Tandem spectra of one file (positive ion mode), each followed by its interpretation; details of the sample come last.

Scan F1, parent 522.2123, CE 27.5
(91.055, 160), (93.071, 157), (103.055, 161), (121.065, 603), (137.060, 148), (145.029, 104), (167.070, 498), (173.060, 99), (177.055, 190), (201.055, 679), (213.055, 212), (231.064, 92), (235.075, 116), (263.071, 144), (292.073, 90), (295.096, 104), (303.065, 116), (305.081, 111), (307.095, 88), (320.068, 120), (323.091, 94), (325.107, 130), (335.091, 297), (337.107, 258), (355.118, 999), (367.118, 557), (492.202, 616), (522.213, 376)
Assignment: Ion C29H32NO8+, likely [M+H]+ of C29H31NO8; structure open. Class: 2-arylbenzofuran flavonoids. Confidence 0.96.
Fragment ions: m/z 91.055 C7H7+; m/z 93.071 C7H9+; m/z 103.055 C8H7+; m/z 121.065 C8H9O+; m/z 137.060 C8H9O2+; m/z 145.029 C9H5O2+; m/z 167.070 C9H11O3+; m/z 173.060 C11H9O2+; m/z 177.055 C10H9O3+; m/z 201.055 C12H9O3+; m/z 213.055 C13H9O3+; m/z 235.075 C16H11O2+; m/z 263.071 C17H11O3+; m/z 295.096 C18H15O4+; m/z 303.065 C19H11O4+; m/z 305.081 C19H13O4+; m/z 320.068 C19H12O5+•; m/z 325.107 C19H17O5+; m/z 335.091 C20H15O5+; m/z 337.107 C20H17O5+; m/z 355.118 C20H19O6+; m/z 367.118 C21H19O6+; m/z 492.202 C28H30NO7+ loss of CH2O; m/z 522.213 C29H32NO8+ (precursor)
Ranked candidates for C29H31NO8 [M+H]+: COc1cc(C2Oc3c(OC)cc(C=CC(=O)NCCc4ccc(O)cc4)cc3C2CO)cc(OC)c1O (in silico) (0.22); something else (0.78)

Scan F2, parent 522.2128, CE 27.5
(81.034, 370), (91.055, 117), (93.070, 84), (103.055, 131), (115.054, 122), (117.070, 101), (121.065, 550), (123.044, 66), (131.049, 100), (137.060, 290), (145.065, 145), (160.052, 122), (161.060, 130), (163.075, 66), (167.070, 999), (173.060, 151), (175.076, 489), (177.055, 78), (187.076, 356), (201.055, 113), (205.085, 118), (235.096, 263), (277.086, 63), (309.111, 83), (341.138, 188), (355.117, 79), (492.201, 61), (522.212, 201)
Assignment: Formula C29H31NO8 ([M+H]+), rings plus double bonds: 15. No structure assigned.
Fragment ions: m/z 81.034 C5H5O+; m/z 91.055 C7H7+; m/z 93.070 C7H9+; m/z 103.055 C8H7+; m/z 115.054 C9H7+; m/z 117.070 C9H9+; m/z 121.065 C8H9O+; m/z 123.044 C7H7O2+; m/z 131.049 C9H7O+; m/z 137.060 C8H9O2+; m/z 145.065 C10H9O+; m/z 160.052 C10H8O2+•; m/z 161.060 C10H9O2+; m/z 163.075 C10H11O2+; m/z 167.070 C9H11O3+; m/z 173.060 C11H9O2+; m/z 175.076 C11H11O2+; m/z 177.055 C10H9O3+; m/z 187.076 C12H11O2+; m/z 201.055 C12H9O3+; m/z 235.096 C13H15O4+; m/z 277.086 C18H13O3+; m/z 341.138 C20H21O5+; m/z 355.117 C20H19O6+; m/z 492.201 C28H30NO7+ loss of CH2O; m/z 522.212 C29H32NO8+ (precursor)

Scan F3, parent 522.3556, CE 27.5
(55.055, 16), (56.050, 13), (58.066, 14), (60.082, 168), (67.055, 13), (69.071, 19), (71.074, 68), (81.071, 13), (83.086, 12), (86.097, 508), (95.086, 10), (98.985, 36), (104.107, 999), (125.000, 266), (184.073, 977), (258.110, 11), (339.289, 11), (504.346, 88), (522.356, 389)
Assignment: lysophosphatidylcholine; LPC 18:1; C26H52NO7P; [M+H]+.
Fragment ions: m/z 60.082 C3H10N+; m/z 86.097 C5H12N+; m/z 104.107 C5H14NO+; m/z 125.000 C2H6O4P+; m/z 184.073 C5H15NO4P+; m/z 504.346 C26H51NO6P+ loss of H2O; m/z 522.356 C26H53NO7P+ (precursor)

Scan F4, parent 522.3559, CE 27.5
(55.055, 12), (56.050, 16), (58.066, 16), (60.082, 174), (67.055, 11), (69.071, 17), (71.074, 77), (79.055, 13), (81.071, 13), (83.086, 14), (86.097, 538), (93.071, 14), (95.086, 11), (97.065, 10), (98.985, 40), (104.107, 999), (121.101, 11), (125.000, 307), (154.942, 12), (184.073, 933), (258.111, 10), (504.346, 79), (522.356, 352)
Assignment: LPC 18:1, C26H52NO7P, [M+H]+; lysophosphatidylcholine by its class-specific fragments.
Fragment ions: m/z 60.082 C3H10N+; m/z 86.097 C5H12N+; m/z 98.985 H4O4P+; m/z 104.107 C5H14NO+; m/z 125.000 C2H6O4P+; m/z 184.073 C5H15NO4P+; m/z 504.346 C26H51NO6P+ loss of H2O; m/z 522.356 C26H53NO7P+ (precursor)

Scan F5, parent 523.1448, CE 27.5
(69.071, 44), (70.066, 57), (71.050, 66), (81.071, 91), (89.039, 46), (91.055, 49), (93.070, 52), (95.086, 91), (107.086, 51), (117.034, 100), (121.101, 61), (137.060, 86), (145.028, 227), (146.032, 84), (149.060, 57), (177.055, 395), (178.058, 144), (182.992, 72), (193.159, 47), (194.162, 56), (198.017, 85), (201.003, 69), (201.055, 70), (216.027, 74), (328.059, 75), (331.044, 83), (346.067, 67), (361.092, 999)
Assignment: Ion C24H27O13+, likely [M+H]+ of C24H26O13; structure open. Confidence 0.99.
Fragment ions: m/z 69.071 C5H9+; m/z 71.050 C4H7O+; m/z 81.071 C6H9+; m/z 89.039 C7H5+; m/z 91.055 C7H7+; m/z 93.070 C7H9+; m/z 95.086 C7H11+; m/z 107.086 C8H11+; m/z 117.034 C8H5O+; m/z 121.101 C9H13+; m/z 137.060 C8H9O2+; m/z 145.028 C9H5O2+; m/z 149.060 C9H9O2+; m/z 177.055 C10H9O3+; m/z 193.159 C13H21O+; m/z 201.003 C7H5O7+; m/z 201.055 C12H9O3+; m/z 361.092 C18H17O8+

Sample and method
Organism listed for the study: Bassia scoparia
Instrument: Q Exactive
Dataset: Reference metabolome of Bassia scoparia, several tissues, redundant spectra removed
